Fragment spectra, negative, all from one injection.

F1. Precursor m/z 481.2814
• {55.019, 5} "C3H3O-"
• {57.034, 1}
• {59.014, 30} "C2H3O2-"
• {63.096, 1}
• {71.014, 37} "C3H3O2-"
• {73.029, 14} "C3H5O2-"
• {79.069, 1}
• {83.014, 11} "C4H3O2-"
• {85.029, 22} "C4H5O2-"
• {87.009, 2}
• {89.024, 2}
• {93.035, 2}
• {95.014, 2} "C5H3O2-"
• {97.029, 2}
• {99.009, 5} "C4H3O3-"
• {101.024, 46} "C4H5O3-"
• {111.045, 2} "C6H7O2-"
• {113.024, 21} "C5H5O3-"
• {137.025, 2}
• {143.034, 2}
• {152.997, 1}
• {161.046, 16} "C6H9O5-"
• {325.203, 2} "C18H29O5-"
• {410.974, 1}
• {413.398, 1}
• {429.946, 2}
• {481.283, 100} "C26H41O8- (precursor)"
Call: Likely formula C26H42O8 ([M-H]-, ion C26H41O8-). Estimated probability 0.96. Collision energy 27.5.

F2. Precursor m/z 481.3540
• {87.045, 2}
• {95.050, 11} "C6H7O-"
• {97.066, 83} "C6H9O-"
• {113.025, 11} "C5H5O3-"
• {115.076, 24} "C6H11O2-"
• {125.024, 10} "C6H5O3-"
• {141.056, 18} "C7H9O3-"
• {159.066, 23} "C7H11O4-"
• {185.045, 4} "C8H9O5-"
• {481.354, 100} "C28H49O6- (precursor)"
Call: Tentative composition C28H49O6-. Estimated probability 0.73. Collision energy 27.5.

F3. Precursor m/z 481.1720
• {61.988, 7}
• {71.014, 2} "C3H3O2-"
• {72.993, 41} "C2HO3-"
• {75.009, 14} "C2H3O3-"
• {149.024, 5} "C8H5O3-"
• {152.047, 1}
• {153.055, 4} "C8H9O3-"
• {163.040, 1}
• {164.048, 28} "C9H8O3-•"
• {165.019, 2} "C8H5O4-"
• {166.027, 4}
• {178.063, 2}
• {179.035, 8} "C9H7O4-"
• {179.071, 16} "C10H11O3-"
• {180.042, 5} "C9H8O4-•"
• {181.051, 2}
• {183.066, 4} "C9H11O4-"
• {194.058, 6} "C10H10O4-•"
• {195.066, 7} "C10H11O4-"
• {207.029, 2}
• {208.038, 4} "C10H8O5-•"
• {222.053, 8} "C11H10O5-•"
• {223.061, 9} "C11H11O5-"
• {241.072, 13} "C11H13O6-"
• {274.158, 2}
• {319.191, 1}
• {463.160, 2} "C23H27O10-"
• {481.172, 100} "C23H29O11- (precursor)"
Call: Tentative composition C23H29O11-. Estimated probability 0.87. Collision energy 27.5.

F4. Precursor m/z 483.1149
• {57.035, 9} "C3H5O-"
• {59.014, 8} "C2H3O2-"
• {85.029, 100} "C4H5O2-"
• {111.009, 2}
• {129.019, 7} "C5H5O4-"
• {147.030, 11} "C5H7O5-"
• {191.020, 47} "C6H7O7-"
• {483.111, 15} "C21H23O13- (precursor)"
Call: Likely formula C21H24O13 ([M-H]-, ion C21H23O13-). Estimated probability 0.92. Collision energy 27.5.

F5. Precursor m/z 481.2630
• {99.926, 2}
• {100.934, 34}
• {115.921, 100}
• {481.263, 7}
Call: Not annotated. Collision energy 27.5.

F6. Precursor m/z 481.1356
• {59.014, 5} "C2H3O2-"
• {71.014, 2}
• {83.050, 12} "C5H7O-"
• {93.034, 56} "C6H5O-"
• {111.045, 56} "C6H7O2-"
• {119.050, 47} "C8H7O-"
• {127.040, 5} "C6H7O3-"
• {137.024, 26} "C7H5O3-"
• {145.030, 3}
• {155.035, 68} "C7H7O4-"
• {163.040, 100} "C9H7O3-"
• {191.057, 5} "C7H11O6-"
• {319.083, 2}
• {325.093, 22} "C15H17O8-"
• {463.146, 3}
• {481.135, 36} "C22H25O12- (precursor)"
Call: The ion is C22H25O12-. Estimated probability 1.00. Collision energy 27.5.

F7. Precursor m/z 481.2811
• {55.019, 2} "C3H3O-"
• {57.034, 2}
• {59.014, 26} "C2H3O2-"
• {61.988, 1}
• {71.014, 39} "C3H3O2-"
• {73.029, 19} "C3H5O2-"
• {83.014, 9} "C4H3O2-"
• {83.050, 1}
• {85.029, 27} "C4H5O2-"
• {87.009, 2}
• {89.025, 1}
• {95.014, 2} "C5H3O2-"
• {99.009, 6} "C4H3O3-"
• {101.024, 48} "C4H5O3-"
• {111.046, 2}
• {113.024, 18} "C5H5O3-"
• {125.024, 2}
• {137.024, 3} "C7H5O3-"
• {143.034, 1}
• {148.961, 2}
• {159.030, 2} "C6H7O5-"
• {161.046, 14} "C6H9O5-"
• {319.229, 2} "C20H31O3-"
• {481.283, 100} "C26H41O8- (precursor)"
Call: Likely formula C26H42O8 ([M-H]-, ion C26H41O8-). Estimated probability 0.96. Collision energy 27.5.

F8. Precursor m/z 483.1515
• {59.014, 19} "C2H3O2-"
• {71.014, 10} "C3H3O2-"
• {89.024, 10} "C3H5O3-"
• {97.029, 7} "C5H5O2-"
• {101.024, 4} "C4H5O3-"
• {113.024, 9} "C5H5O3-"
• {149.024, 11} "C8H5O3-"
• {150.033, 2}
• {164.048, 40} "C9H8O3-•"
• {175.041, 3}
• {176.011, 10}
• {179.071, 11} "C10H11O3-"
• {190.027, 37} "C10H6O4-•"
• {191.035, 22} "C10H7O4-"
• {205.051, 60} "C11H9O4-"
• {206.058, 32} "C11H10O4-•"
• {208.038, 8}
• {221.082, 50} "C12H13O4-"
• {222.053, 3}
• {223.061, 65} "C11H11O5-"
• {237.077, 17} "C12H13O5-"
• {250.048, 21} "C12H10O6-•"
• {265.072, 92} "C13H13O6-"
• {277.092, 11} "C11H17O8-"
• {295.081, 15} "C14H15O7-"
• {325.091, 13}
• {385.113, 3}
• {483.151, 100} "C22H27O12- (precursor)"
Call: Likely formula C22H28O12 ([M-H]-, ion C22H27O12-). Likely class: Cinnamic acids and derivatives. Estimated probability 0.99. Collision energy 27.5.

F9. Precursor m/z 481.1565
• {59.014, 13} "C2H3O2-"
• {71.014, 7} "C3H3O2-"
• {72.993, 17} "C2HO3-"
• {75.009, 13} "C2H3O3-"
• {83.050, 12} "C5H7O-"
• {85.030, 3}
• {101.024, 4} "C4H5O3-"
• {103.040, 3}
• {109.029, 4}
• {111.045, 35} "C6H7O2-"
• {113.025, 3}
• {115.040, 10} "C5H7O3-"
• {127.040, 88} "C6H7O3-"
• {129.056, 4}
• {133.051, 4}
• {137.024, 11} "C7H5O3-"
• {155.035, 93} "C7H7O4-"
• {164.072, 3}
• {173.046, 3}
• {199.025, 49} "C8H7O6-"
• {217.035, 100} "C8H9O7-"
• {241.051, 23} "C14H9O4-"
• {256.074, 66} "C15H12O4-•"
• {271.098, 88} "C16H15O4-"
• {319.119, 33} "C17H19O6-"
• {339.131, 2}
• {463.144, 15}
• {481.154, 29} "C19H29O14- (precursor)"
Call: The ion is C19H29O14-. Estimated probability 0.99. Collision energy 27.5.

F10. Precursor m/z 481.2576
• {78.959, 10} "O3P-"
• {152.996, 44} "C3H6O5P-"
• {171.006, 9} "C3H8O6P-"
• {227.032, 2} "C6H12O7P-"
• {245.043, 24} "C6H14O8P-"
• {253.218, 12} "C16H29O2-"
• {426.767, 1}
• {481.258, 100} "C22H42O9P- (precursor)"
Call: [M-H]- of LPG 16:1, C22H43O9P (rule-based lipid annotation). The chain is known only by its carbons and double bonds. Collision energy 27.5.

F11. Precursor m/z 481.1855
• {59.014, 20} "C2H3O2-"
• {71.014, 26} "C3H3O2-"
• {73.030, 6} "C3H5O2-"
• {85.030, 19}
• {88.992, 2}
• {89.024, 17} "C3H5O3-"
• {91.079, 3}
• {99.009, 3} "C4H3O3-"
• {101.025, 44} "C4H5O3-"
• {113.024, 28} "C5H5O3-"
• {141.156, 2}
• {161.046, 21} "C6H9O5-"
• {164.795, 3}
• {205.124, 4}
• {260.229, 3}
• {275.166, 7}
• {289.167, 26} "C14H25O6-"
• {292.160, 3}
• {313.166, 7}
• {360.884, 3}
• {421.208, 77} "C19H33O10-"
• {445.208, 78} "C21H33O10-"
• {461.790, 3}
• {481.184, 100} "C21H34ClO10- (precursor)"
Call: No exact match. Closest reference: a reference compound, CC(C)=CCCC(C)=CCOC1OC(COC2OCC(O)(CO)C2O)C(O)C(O)C1O ([M+Cl]- 483.2002), shifted by -2.0157 (-H2). (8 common, 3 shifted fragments) Ion C21H34ClO10-, neutral C21H34O10. The formula is firmer than the structure. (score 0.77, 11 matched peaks). Collision energy 27.5.

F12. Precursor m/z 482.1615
• {59.014, 1} "C2H3O2-"
• {105.036, 1} "C7H5O-"
• {108.021, 2}
• {109.029, 1} "C6H5O2-"
• {131.038, 1}
• {134.037, 1}
• {143.038, 1}
• {144.046, 14} "C9H6NO-"
• {150.064, 1}
• {152.849, 1}
• {159.033, 1}
• {171.032, 10}
• {172.040, 6} "C10H6NO2-"
• {174.019, 2}
• {264.043, 5}
• {265.051, 13} "C16H9O4-"
• {279.066, 15} "C17H11O4-"
• {280.075, 12} "C17H12O4-•"
• {294.089, 9} "C18H14O4-•"
• {295.097, 13} "C18H15O4-"
• {316.061, 3} "C19H10NO4-"
• {380.096, 1}
• {409.097, 1}
• {436.080, 1}
• {437.091, 15}
• {452.114, 13} "C27H18NO6-"
• {467.138, 22} "C28H21NO6-•"
• {482.162, 100} "C29H24NO6- (precursor)"
Call: Likely formula C29H25NO6 ([M-H]-, ion C29H24NO6-). Estimated probability 0.95. Collision energy 27.5.

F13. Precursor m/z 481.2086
• {59.014, 12} "C2H3O2-"
• {71.014, 7} "C3H3O2-"
• {75.009, 13} "C2H3O3-"
• {85.030, 2}
• {89.024, 3}
• {101.024, 5} "C4H5O3-"
• {113.024, 8} "C5H5O3-"
• {122.037, 8}
• {135.045, 56} "C8H7O2-"
• {136.053, 3}
• {148.053, 3}
• {152.996, 2}
• {161.045, 2}
• {164.048, 6}
• {175.077, 2}
• {187.113, 2}
• {205.123, 41} "C13H17O2-"
• {257.155, 3}
• {274.158, 100} "C17H22O3-•"
• {275.166, 85} "C17H23O3-"
• {481.208, 56} "C24H33O10- (precursor)"
Call: Likely formula C24H34O10 ([M-H]-, ion C24H33O10-). Likely class: Organooxygen compounds. Estimated probability 0.93. Collision energy 27.5.

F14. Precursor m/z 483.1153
• {57.035, 13} "C3H5O-"
• {59.014, 5} "C2H3O2-"
• {85.029, 100} "C4H5O2-"
• {111.009, 5} "C5H3O3-"
• {129.019, 6} "C5H5O4-"
• {147.030, 14} "C5H7O5-"
• {191.020, 46} "C6H7O7-"
• {483.112, 17} "C21H23O13- (precursor)"
Call: Likely formula C21H24O13 ([M-H]-, ion C21H23O13-). Estimated probability 0.92. Collision energy 27.5.

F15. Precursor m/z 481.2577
• {78.959, 7} "O3P-"
• {152.996, 22} "C3H6O5P-"
• {253.217, 100} "C16H29O2-"
• {481.258, 64} "C22H42O9P- (precursor)"
Call: lysophosphatidylglycerol; LPG 16:1; C22H43O9P; [M-H]-. Collision energy 27.5.

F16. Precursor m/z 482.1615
• {108.022, 1}
• {123.045, 1} "C7H7O2-"
• {131.037, 1}
• {134.037, 1}
• {143.038, 3} "C9H5NO-•"
• {144.046, 16} "C9H6NO-"
• {146.024, 1}
• {159.032, 3} "C9H5NO2-•"
• {171.033, 9}
• {172.041, 5} "C10H6NO2-"
• {174.019, 1}
• {264.043, 5}
• {265.051, 11} "C16H9O4-"
• {279.066, 13} "C17H11O4-"
• {280.074, 11} "C17H12O4-•"
• {294.090, 8} "C18H14O4-•"
• {295.098, 12} "C18H15O4-"
• {316.062, 3} "C19H10NO4-"
• {408.087, 1} "C25H14NO5-"
• {409.096, 2} "C25H15NO5-•"
• {420.089, 2} "C26H14NO5-"
• {421.096, 1}
• {436.083, 3}
• {437.091, 14}
• {452.113, 10} "C27H18NO6-"
• {466.131, 1} "C28H20NO6-"
• {467.138, 19} "C28H21NO6-•"
• {482.162, 100} "C29H24NO6- (precursor)"
Call: Likely formula C29H25NO6 ([M-H]-, ion C29H24NO6-). Estimated probability 0.95. Collision energy 27.5.

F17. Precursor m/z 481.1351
• {83.050, 9} "C5H7O-"
• {93.034, 58} "C6H5O-"
• {111.045, 57} "C6H7O2-"
• {119.050, 43} "C8H7O-"
• {137.024, 24} "C7H5O3-"
• {139.040, 11} "C7H7O3-"
• {145.029, 7} "C9H5O2-"
• {155.035, 69} "C7H7O4-"
• {163.040, 100} "C9H7O3-"
• {325.094, 20} "C15H17O8-"
• {481.137, 31} "C22H25O12- (precursor)"
Call: Likely formula C22H26O12 ([M-H]-, ion C22H25O12-). Estimated probability 0.98. Collision energy 27.5.

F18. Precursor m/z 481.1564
• {59.014, 3}
• {71.014, 2}
• {72.993, 24} "C2HO3-"
• {83.050, 21} "C5H7O-"
• {100.934, 2}
• {101.024, 3}
• {109.030, 7} "C6H5O2-"
• {111.045, 42} "C6H7O2-"
• {115.040, 10} "C5H7O3-"
• {127.040, 94} "C6H7O3-"
• {129.056, 9} "C6H9O3-"
• {137.024, 9} "C7H5O3-"
• {155.035, 100} "C7H7O4-"
• {171.029, 2}
• {199.025, 49} "C8H7O6-"
• {217.035, 87} "C8H9O7-"
• {236.949, 2}
• {463.147, 29} "C19H27O13-"
• {481.156, 42} "C19H29O14- (precursor)"
Call: The ion is C19H29O14-. Estimated probability 0.99. Collision energy 27.5.

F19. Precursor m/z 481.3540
• {95.050, 11} "C6H7O-"
• {97.066, 73} "C6H9O-"
• {113.024, 9} "C5H5O3-"
• {115.076, 26} "C6H11O2-"
• {125.024, 9} "C6H5O3-"
• {141.056, 16} "C7H9O3-"
• {159.066, 21} "C7H11O4-"
• {185.045, 3} "C8H9O5-"
• {481.354, 100} "C28H49O6- (precursor)"
Call: Tentative composition C28H49O6-. Estimated probability 0.73. Collision energy 27.5.

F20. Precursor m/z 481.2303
• {59.014, 43} "C2H3O2-"
• {71.014, 44} "C3H3O2-"
• {73.030, 7} "C3H5O2-"
• {83.014, 4} "C4H3O2-"
• {85.030, 7} "C4H5O2-"
• {86.018, 3}
• {88.991, 3}
• {89.024, 43} "C3H5O3-"
• {101.024, 37} "C4H5O3-"
• {113.025, 21} "C5H5O3-"
• {119.035, 9} "C4H7O4-"
• {131.035, 7} "C5H7O4-"
• {149.045, 4} "C5H9O5-"
• {164.072, 4}
• {187.134, 7} "C10H19O3-"
• {239.825, 4}
• {255.285, 4}
• {266.211, 3}
• {341.387, 4}
• {349.187, 35} "C16H29O8-"
• {433.348, 4}
• {481.230, 100} "C21H37O12- (precursor)"
Call: Likely formula C21H38O12 ([M-H]-, ion C21H37O12-). Estimated probability 0.98. Collision energy 27.5.

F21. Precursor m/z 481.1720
• {59.014, 18} "C2H3O2-"
• {71.014, 6} "C3H3O2-"
• {73.029, 10} "C3H5O2-"
• {83.014, 2}
• {89.024, 4} "C3H5O3-"
• {101.024, 10} "C4H5O3-"
• {133.029, 6} "C8H5O2-"
• {134.038, 14} "C8H6O2-•"
• {136.017, 5}
• {147.045, 2}
• {148.053, 5}
• {149.060, 2}
• {160.017, 57}
• {175.040, 98} "C10H7O3-"
• {193.051, 11} "C10H9O4-"
• {421.148, 2}
• {481.172, 100} "C23H29O11- (precursor)"
Call: Likely formula C23H30O11 ([M-H]-, ion C23H29O11-). Estimated probability 0.98. Collision energy 27.5.

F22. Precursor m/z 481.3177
• {57.935, 6}
• {69.035, 7} "C4H5O-"
• {113.061, 8} "C6H9O2-"
• {119.087, 13} "C9H11-"
• {137.060, 7} "C8H9O2-"
• {137.097, 13} "C9H13O-"
• {181.087, 11} "C10H13O3-"
• {185.061, 7} "C12H9O2-"
• {199.098, 32} "C10H15O4-"
• {225.078, 63} "C11H13O5-"
• {243.087, 27} "C11H15O6-"
• {255.233, 55} "C16H31O2-"
• {481.317, 100} "C27H45O7- (precursor)"
Call: Tentative composition C27H45O7-. Estimated probability 0.55. Collision energy 27.5.

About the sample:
Species named by the depositors: Coptis chinensis
Instrument: Q Exactive
Title: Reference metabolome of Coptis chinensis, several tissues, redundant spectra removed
